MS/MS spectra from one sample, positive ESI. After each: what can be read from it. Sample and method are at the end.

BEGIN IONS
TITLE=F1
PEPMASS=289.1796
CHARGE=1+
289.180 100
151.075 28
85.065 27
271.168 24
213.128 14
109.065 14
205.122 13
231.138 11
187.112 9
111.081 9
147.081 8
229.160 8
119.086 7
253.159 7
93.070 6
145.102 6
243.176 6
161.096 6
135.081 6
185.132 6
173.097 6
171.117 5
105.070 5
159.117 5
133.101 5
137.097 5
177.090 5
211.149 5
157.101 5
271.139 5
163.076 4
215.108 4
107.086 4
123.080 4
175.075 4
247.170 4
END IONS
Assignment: Composition C18H25O3+; not identified further. Estimated probability 1.00. RT 9.5 min.
Peaks:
  85.065 C5H9O+
  93.070 C7H9+
  105.070 C8H9+
  107.086 C8H11+
  109.065 C7H9O+
  111.081 C7H11O+
  119.086 C9H11+
  123.080 C8H11O+
  133.101 C10H13+
  135.081 C9H11O+
  137.097 C9H13O+
  145.102 C11H13+
  147.081 C10H11O+
  151.075 C9H11O2+
  157.101 C12H13+
  159.117 C12H15+
  161.096 C11H13O+
  163.076 C10H11O2+
  171.117 C13H15+
  173.097 C12H13O+
  175.075 C11H11O2+
  185.132 C14H17+
  187.112 C13H15O+
  205.122 C13H17O2+ loss of C5H8O
  211.149 C16H19+ loss of C2H6O3
  213.128 C15H17O+ loss of C3H8O2
  215.108 C14H15O2+ loss of C4H10O
  229.160 C16H21O+ loss of C2H4O2
  231.138 C15H19O2+ loss of C3H6O
  243.176 C17H23O+ loss of CH2O2
  247.170 C16H23O2+ loss of C2H2O
  253.159 C18H21O+ loss of 2 H2O
  289.180 C18H25O3+ precursor

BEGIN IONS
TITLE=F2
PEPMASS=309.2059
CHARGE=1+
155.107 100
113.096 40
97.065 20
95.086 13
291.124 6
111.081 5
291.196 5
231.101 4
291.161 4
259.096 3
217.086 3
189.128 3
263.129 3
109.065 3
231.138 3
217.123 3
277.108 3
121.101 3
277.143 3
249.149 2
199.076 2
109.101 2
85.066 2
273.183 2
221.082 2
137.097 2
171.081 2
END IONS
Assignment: Composition C18H29O4+; not identified further. Likely class: Organooxygen compounds. Estimated probability 0.99. RT 9.5 min.
Peaks:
  95.086 C7H11+
  97.065 C6H9O+
  111.081 C7H11O+
  113.096 C7H13O+
  155.107 C9H15O2+
  291.196 C18H27O3+ loss of H2O

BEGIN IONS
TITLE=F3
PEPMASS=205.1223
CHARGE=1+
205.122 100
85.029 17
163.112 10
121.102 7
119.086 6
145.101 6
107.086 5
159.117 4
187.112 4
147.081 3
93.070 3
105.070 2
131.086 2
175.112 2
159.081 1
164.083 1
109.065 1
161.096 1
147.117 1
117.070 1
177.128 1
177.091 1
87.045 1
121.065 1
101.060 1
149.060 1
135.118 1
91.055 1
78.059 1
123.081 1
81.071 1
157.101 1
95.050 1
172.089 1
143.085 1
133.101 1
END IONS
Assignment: Composition C13H17O2+; not identified further. Estimated probability 1.00. RT 9.5 min.
Peaks:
  81.071 C6H9+
  85.029 C4H5O2+
  87.045 C4H7O2+
  91.055 C7H7+
  93.070 C7H9+
  101.060 C5H9O2+
  105.070 C8H9+
  107.086 C8H11+ loss of C5H6O2
  109.065 C7H9O+ loss of C6H8O
  117.070 C9H9+ loss of C4H8O2
  119.086 C9H11+ loss of C4H6O2
  121.065 C8H9O+ loss of C5H8O
  121.102 C9H13+ loss of C4H4O2
  123.081 C8H11O+ loss of C5H6O
  131.086 C10H11+ loss of C3H6O2
  135.118 C10H15+ loss of C3H2O2
  145.101 C11H13+ loss of C2H4O2
  147.081 C10H11O+ loss of C3H6O
  147.117 C11H15+ loss of C2H2O2
  149.060 C9H9O2+ loss of C4H8
  159.081 C11H11O+ loss of C2H6O
  159.117 C12H15+ loss of CH2O2
  161.096 C11H13O+ loss of C2H4O
  163.112 C11H15O+ loss of C2H2O
  175.112 C12H15O+ loss of CH2O
  177.091 C11H13O2+ loss of C2H4
  177.128 C12H17O+ loss of CO
  187.112 C13H15O+ loss of H2O
  205.122 C13H17O2+ precursor

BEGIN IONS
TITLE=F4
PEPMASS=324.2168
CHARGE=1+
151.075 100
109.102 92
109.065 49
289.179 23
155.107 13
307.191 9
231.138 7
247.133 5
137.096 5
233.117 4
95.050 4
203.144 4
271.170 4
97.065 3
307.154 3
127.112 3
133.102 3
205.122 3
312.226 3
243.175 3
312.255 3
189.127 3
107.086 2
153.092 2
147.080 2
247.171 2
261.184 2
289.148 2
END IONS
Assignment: Composition C18H30NO4+; not identified further. Estimated probability 1.00. RT 9.5 min.
Peaks:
  95.050 C6H7O+
  109.065 C7H9O+
  109.102 C8H13+
  137.096 C9H13O+
  151.075 C9H11O2+
  155.107 C9H15O2+
  231.138 C15H19O2+ loss of C3H11NO2
  247.133 C15H19O3+ loss of C3H11NO
  307.191 C18H27O4+ loss of NH3

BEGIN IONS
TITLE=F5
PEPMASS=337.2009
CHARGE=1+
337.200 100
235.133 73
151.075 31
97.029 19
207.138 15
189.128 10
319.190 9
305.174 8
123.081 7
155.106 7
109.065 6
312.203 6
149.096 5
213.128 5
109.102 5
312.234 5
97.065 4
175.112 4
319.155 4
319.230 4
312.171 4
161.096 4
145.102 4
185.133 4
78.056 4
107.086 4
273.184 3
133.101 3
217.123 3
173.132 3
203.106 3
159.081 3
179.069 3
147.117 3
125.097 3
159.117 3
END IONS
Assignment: Composition C19H29O5+; not identified further. Estimated probability 1.00. RT 9.5 min.
Peaks:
  97.029 C5H5O2+
  97.065 C6H9O+
  107.086 C8H11+
  109.065 C7H9O+
  109.102 C8H13+
  123.081 C8H11O+
  125.097 C8H13O+
  133.101 C10H13+
  145.102 C11H13+
  147.117 C11H15+
  149.096 C10H13O+
  151.075 C9H11O2+
  155.106 C9H15O2+
  159.081 C11H11O+
  161.096 C11H13O+
  173.132 C13H17+
  175.112 C12H15O+
  185.133 C14H17+
  189.128 C13H17O+
  207.138 C13H19O2+
  217.123 C14H17O2+
  235.133 C14H19O3+
  337.200 C19H29O5+ precursor

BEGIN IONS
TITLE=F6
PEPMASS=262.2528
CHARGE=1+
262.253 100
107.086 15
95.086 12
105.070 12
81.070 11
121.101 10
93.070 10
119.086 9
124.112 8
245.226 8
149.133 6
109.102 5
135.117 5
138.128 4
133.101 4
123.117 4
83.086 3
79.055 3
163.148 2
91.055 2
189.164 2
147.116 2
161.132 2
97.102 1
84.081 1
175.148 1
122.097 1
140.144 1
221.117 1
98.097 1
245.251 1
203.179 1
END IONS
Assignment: Composition C18H32N+; not identified further. Estimated probability 1.00. RT 9.8 min.
Peaks:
  79.055 C6H7+
  81.070 C6H9+
  83.086 C6H11+
  84.081 C5H10N+
  91.055 C7H7+
  93.070 C7H9+
  95.086 C7H11+
  97.102 C7H13+
  98.097 C6H12N+
  105.070 C8H9+
  107.086 C8H11+
  109.102 C8H13+
  119.086 C9H11+
  121.101 C9H13+
  122.097 C8H12N+
  123.117 C9H15+
  124.112 C8H14N+
  133.101 C10H13+
  135.117 C10H15+
  138.128 C9H16N+
  140.144 C9H18N+
  147.116 C11H15+
  149.133 C11H17+
  161.132 C12H17+
  163.148 C12H19+ loss of C6H13N
  175.148 C13H19+ loss of C5H13N
  189.164 C14H21+ loss of C4H11N
  245.226 C18H29+ loss of NH3
  262.253 C18H32N+ precursor

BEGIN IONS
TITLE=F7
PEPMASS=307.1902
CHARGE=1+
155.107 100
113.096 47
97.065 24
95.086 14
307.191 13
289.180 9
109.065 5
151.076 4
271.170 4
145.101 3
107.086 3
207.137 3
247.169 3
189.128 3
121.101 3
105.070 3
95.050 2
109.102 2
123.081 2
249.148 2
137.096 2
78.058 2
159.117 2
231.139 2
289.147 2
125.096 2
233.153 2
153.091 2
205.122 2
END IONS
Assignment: Composition C18H27O4+; not identified further. Estimated probability 1.00. RT 9.9 min.
Peaks:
  95.086 C7H11+
  97.065 C6H9O+
  109.065 C7H9O+
  113.096 C7H13O+
  151.076 C9H11O2+
  155.107 C9H15O2+
  289.180 C18H25O3+ loss of H2O
  307.191 C18H27O4+ precursor

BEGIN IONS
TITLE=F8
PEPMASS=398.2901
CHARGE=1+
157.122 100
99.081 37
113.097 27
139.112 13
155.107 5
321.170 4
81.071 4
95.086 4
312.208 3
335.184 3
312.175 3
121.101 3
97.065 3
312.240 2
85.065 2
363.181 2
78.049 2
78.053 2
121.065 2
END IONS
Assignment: Composition C22H40NO5+; not identified further. Estimated probability 0.97. RT 9.9 min.
Peaks:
  99.081 C6H11O+
  113.097 C7H13O+
  139.112 C9H15O+
  155.107 C9H15O2+
  157.122 C9H17O2+

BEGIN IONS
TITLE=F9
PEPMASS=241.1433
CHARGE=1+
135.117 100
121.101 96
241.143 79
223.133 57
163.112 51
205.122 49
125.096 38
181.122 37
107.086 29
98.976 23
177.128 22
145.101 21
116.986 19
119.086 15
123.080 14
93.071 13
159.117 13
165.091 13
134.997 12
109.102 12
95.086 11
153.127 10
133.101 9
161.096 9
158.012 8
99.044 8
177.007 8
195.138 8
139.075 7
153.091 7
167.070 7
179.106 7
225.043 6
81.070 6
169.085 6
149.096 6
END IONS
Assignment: Ion C13H21O4+, likely [M+H]+ of C13H20O4; structure open. Estimated probability 0.96. RT 10.0 min.
Peaks:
  81.070 C6H9+
  93.071 C7H9+
  95.086 C7H11+
  99.044 C5H7O2+
  107.086 C8H11+
  109.102 C8H13+
  119.086 C9H11+
  121.101 C9H13+
  123.080 C8H11O+
  125.096 C8H13O+
  133.101 C10H13+
  135.117 C10H15+
  139.075 C8H11O2+
  145.101 C11H13+ loss of C2H8O4
  149.096 C10H13O+ loss of C3H8O3
  153.091 C9H13O2+ loss of C4H8O2
  153.127 C10H17O+ loss of C3H4O3
  159.117 C12H15+ loss of CH6O4
  161.096 C11H13O+ loss of C2H8O3
  163.112 C11H15O+ loss of C2H6O3
  165.091 C10H13O2+ loss of C3H8O2
  167.070 C9H11O3+ loss of C4H10O
  177.128 C12H17O+ loss of CH2O2 + H2O
  181.122 C11H17O2+ loss of C2H4O2
  195.138 C12H19O2+ loss of CH2O2
  205.122 C13H17O2+ loss of 2 H2O
  223.133 C13H19O3+ loss of H2O
  241.143 C13H21O4+ precursor

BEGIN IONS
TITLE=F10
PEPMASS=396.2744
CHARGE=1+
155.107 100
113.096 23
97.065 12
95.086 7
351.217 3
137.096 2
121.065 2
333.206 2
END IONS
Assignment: Composition C22H38NO5+; not identified further. Estimated probability 0.97. RT 10.2 min.
Peaks:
  95.086 C7H11+
  97.065 C6H9O+
  113.096 C7H13O+
  155.107 C9H15O2+

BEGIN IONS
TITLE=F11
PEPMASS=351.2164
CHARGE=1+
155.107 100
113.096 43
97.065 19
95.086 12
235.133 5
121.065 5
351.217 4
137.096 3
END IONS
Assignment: Composition C20H31O5+; not identified further. Estimated probability 0.99. RT 10.3 min.
Peaks:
  95.086 C7H11+
  97.065 C6H9O+
  113.096 C7H13O+
  121.065 C8H9O+
  155.107 C9H15O2+
  235.133 C14H19O3+
  351.217 C20H31O5+ precursor

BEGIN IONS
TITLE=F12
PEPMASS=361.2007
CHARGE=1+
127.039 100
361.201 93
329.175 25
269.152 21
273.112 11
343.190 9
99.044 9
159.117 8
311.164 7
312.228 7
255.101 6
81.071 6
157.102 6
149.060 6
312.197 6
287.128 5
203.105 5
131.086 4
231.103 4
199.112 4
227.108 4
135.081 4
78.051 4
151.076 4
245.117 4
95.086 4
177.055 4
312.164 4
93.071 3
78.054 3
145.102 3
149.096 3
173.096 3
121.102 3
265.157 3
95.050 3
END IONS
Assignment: Composition C21H29O5+; not identified further. Estimated probability 0.98. RT 10.3 min.
Peaks:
  81.071 C6H9+
  99.044 C5H7O2+
  127.039 C6H7O3+
  131.086 C10H11+
  149.060 C9H9O2+
  157.102 C12H13+
  159.117 C12H15+
  199.112 C14H15O+
  227.108 C15H15O2+
  231.103 C14H15O3+
  273.112 C16H17O4+ loss of C5H12O
  287.128 C17H19O4+ loss of C4H10O
  311.164 C20H23O3+ loss of CH6O2
  361.201 C21H29O5+ precursor

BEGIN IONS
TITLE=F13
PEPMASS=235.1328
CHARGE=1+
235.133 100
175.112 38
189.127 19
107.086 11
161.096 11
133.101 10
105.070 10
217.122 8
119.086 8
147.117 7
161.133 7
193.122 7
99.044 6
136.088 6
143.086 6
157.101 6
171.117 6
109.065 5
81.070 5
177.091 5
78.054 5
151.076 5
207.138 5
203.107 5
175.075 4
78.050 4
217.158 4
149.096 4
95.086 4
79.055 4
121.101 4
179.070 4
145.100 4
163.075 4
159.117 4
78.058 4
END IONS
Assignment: Composition C14H19O3+; not identified further. Estimated probability 0.99. RT 10.3 min.
Peaks:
  79.055 C6H7+
  81.070 C6H9+
  95.086 C7H11+
  99.044 C5H7O2+
  105.070 C8H9+
  107.086 C8H11+
  109.065 C7H9O+
  119.086 C9H11+
  121.101 C9H13+
  133.101 C10H13+
  136.088 C9H12O+•
  143.086 C11H11+ loss of C3H8O3
  147.117 C11H15+ loss of C3H4O3
  149.096 C10H13O+ loss of C4H6O2
  151.076 C9H11O2+ loss of C5H8O
  157.101 C12H13+ loss of C2H6O3
  159.117 C12H15+ loss of C2H4O3
  161.096 C11H13O+ loss of C3H6O2
  161.133 C12H17+ loss of C2H2O3
  163.075 C10H11O2+ loss of C4H8O
  171.117 C13H15+ loss of CH2O2 + H2O
  175.075 C11H11O2+ loss of C3H8O
  175.112 C12H15O+ loss of C2H4O2
  177.091 C11H13O2+ loss of C3H6O
  179.070 C10H11O3+ loss of C4H8
  193.122 C12H17O2+ loss of C2H2O
  203.107 C13H15O2+ loss of CH4O
  217.122 C14H17O2+ loss of H2O
  235.133 C14H19O3+ precursor

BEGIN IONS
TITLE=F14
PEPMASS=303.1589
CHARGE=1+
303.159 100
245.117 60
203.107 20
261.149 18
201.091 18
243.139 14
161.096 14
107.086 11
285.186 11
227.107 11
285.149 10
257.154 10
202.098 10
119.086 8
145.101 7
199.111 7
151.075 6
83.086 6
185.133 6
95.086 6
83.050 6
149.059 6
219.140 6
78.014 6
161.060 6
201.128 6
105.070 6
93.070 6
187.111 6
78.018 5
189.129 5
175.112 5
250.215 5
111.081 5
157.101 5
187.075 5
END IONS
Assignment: Composition C18H23O4+; not identified further. Estimated probability 1.00. RT 10.6 min.
Peaks:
  83.050 C5H7O+
  83.086 C6H11+
  93.070 C7H9+
  95.086 C7H11+
  105.070 C8H9+
  107.086 C8H11+
  111.081 C7H11O+
  119.086 C9H11+
  145.101 C11H13+
  151.075 C9H11O2+
  157.101 C12H13+
  161.060 C10H9O2+
  161.096 C11H13O+
  175.112 C12H15O+
  185.133 C14H17+
  187.111 C13H15O+
  189.129 C13H17O+
  199.111 C14H15O+
  201.091 C13H13O2+
  201.128 C14H17O+
  203.107 C13H15O2+
  219.140 C14H19O2+ loss of C4H4O2
  227.107 C15H15O2+ loss of C3H8O2
  243.139 C16H19O2+ loss of C2H4O2
  245.117 C15H17O3+ loss of C3H6O
  257.154 C17H21O2+ loss of CH2O2
  261.149 C16H21O3+ loss of C2H2O
  285.149 C18H21O3+ loss of H2O
  303.159 C18H23O4+ precursor

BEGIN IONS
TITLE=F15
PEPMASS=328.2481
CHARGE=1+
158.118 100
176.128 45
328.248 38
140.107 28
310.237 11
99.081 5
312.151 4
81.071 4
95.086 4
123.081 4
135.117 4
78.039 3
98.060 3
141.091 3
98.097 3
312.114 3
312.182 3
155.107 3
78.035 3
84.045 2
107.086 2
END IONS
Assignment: C18H33NO4, [M+H]+: CC(C)CC1NC(=O)CCCCCCCC(C)OC(=O)CC1O or an isomer (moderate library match). RT 10.7 min.
Peaks:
  107.086 C8H11+
  123.081 C8H11O+
  135.117 C10H15+
  140.107 C8H14NO+
  158.118 C8H16NO2+
  176.128 C8H18NO3+
  328.248 C18H34NO4+ precursor

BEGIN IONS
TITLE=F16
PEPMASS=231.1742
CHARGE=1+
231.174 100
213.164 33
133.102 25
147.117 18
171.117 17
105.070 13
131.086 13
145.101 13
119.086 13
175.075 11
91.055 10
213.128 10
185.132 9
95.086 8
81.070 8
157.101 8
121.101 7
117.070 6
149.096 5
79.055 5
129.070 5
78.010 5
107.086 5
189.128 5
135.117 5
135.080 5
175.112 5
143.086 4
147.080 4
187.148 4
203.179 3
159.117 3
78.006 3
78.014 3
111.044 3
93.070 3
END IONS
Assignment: Composition C16H23O+; not identified further. Estimated probability 1.00. RT 10.9 min.
Peaks:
  79.055 C6H7+
  81.070 C6H9+
  91.055 C7H7+
  93.070 C7H9+
  95.086 C7H11+
  105.070 C8H9+
  107.086 C8H11+
  117.070 C9H9+
  119.086 C9H11+
  121.101 C9H13+
  129.070 C10H9+
  131.086 C10H11+
  133.102 C10H13+ loss of C6H10O
  135.080 C9H11O+ loss of C7H12
  135.117 C10H15+ loss of C6H8O
  143.086 C11H11+ loss of C5H12O
  145.101 C11H13+ loss of C5H10O
  147.080 C10H11O+ loss of C6H12
  147.117 C11H15+ loss of C5H8O
  149.096 C10H13O+ loss of C6H10
  157.101 C12H13+ loss of C4H10O
  159.117 C12H15+ loss of C4H8O
  171.117 C13H15+ loss of C3H8O
  175.112 C12H15O+ loss of C4H8
  187.148 C14H19+ loss of C2H4O
  189.128 C13H17O+ loss of C3H6
  203.179 C15H23+ loss of CO
  213.164 C16H21+ loss of H2O
  231.174 C16H23O+ precursor

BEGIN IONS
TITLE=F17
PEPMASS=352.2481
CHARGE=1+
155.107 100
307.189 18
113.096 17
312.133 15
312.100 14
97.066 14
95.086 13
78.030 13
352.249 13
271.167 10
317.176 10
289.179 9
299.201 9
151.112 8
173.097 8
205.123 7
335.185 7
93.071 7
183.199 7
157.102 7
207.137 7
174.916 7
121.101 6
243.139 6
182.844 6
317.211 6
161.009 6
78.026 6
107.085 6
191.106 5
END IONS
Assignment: Composition C20H34NO4+; not identified further. Estimated probability 0.92. RT 11.0 min.
Peaks:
  93.071 C7H9+
  95.086 C7H11+
  97.066 C6H9O+
  107.085 C8H11+
  113.096 C7H13O+
  121.101 C9H13+
  151.112 C10H15O+
  155.107 C9H15O2+
  157.102 C12H13+
  173.097 C12H13O+
  191.106 C12H15O2+
  205.123 C13H17O2+
  299.201 C20H27O2+ loss of 2 H2O + NH3
  352.249 C20H34NO4+ precursor
Possible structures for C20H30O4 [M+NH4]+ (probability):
  Flexibilide, C=C1C(=O)OC2CC1CCC1(C)OC1CCC(C)=CCCC2(C)O: 14%
  not listed: 86%

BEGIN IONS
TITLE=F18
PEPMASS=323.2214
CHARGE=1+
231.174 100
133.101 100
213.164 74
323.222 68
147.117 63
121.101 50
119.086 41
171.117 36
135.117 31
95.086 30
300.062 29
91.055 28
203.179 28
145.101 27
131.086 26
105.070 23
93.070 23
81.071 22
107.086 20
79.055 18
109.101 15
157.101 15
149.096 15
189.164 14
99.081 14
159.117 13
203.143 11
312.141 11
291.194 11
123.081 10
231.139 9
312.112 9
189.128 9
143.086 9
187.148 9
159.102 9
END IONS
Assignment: Composition C19H31O4+; not identified further. Estimated probability 1.00. RT 11.1 min.
Peaks:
  79.055 C6H7+
  81.071 C6H9+
  91.055 C7H7+
  93.070 C7H9+
  95.086 C7H11+
  99.081 C6H11O+
  105.070 C8H9+
  107.086 C8H11+
  109.101 C8H13+
  119.086 C9H11+
  121.101 C9H13+
  123.081 C8H11O+
  131.086 C10H11+
  133.101 C10H13+
  135.117 C10H15+
  143.086 C11H11+
  145.101 C11H13+
  147.117 C11H15+
  149.096 C10H13O+
  157.101 C12H13+
  159.102 C8H15O3+
  159.117 C12H15+
  171.117 C13H15+
  187.148 C14H19+
  189.128 C13H17O+
  189.164 C14H21+
  203.143 C14H19O+
  213.164 C16H21+
  231.174 C16H23O+ loss of C3H8O3
  323.222 C19H31O4+ precursor

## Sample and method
Source given for the study: environmental samples
Mass spectrometer: Q Exactive
Preparation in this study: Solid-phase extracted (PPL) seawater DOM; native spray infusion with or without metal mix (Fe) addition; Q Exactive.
Method: native electrospray, Q Exactive
Setting: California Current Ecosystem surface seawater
Treatment: metal mix added
Material: surface seawater DOM (PPL extract)
Project: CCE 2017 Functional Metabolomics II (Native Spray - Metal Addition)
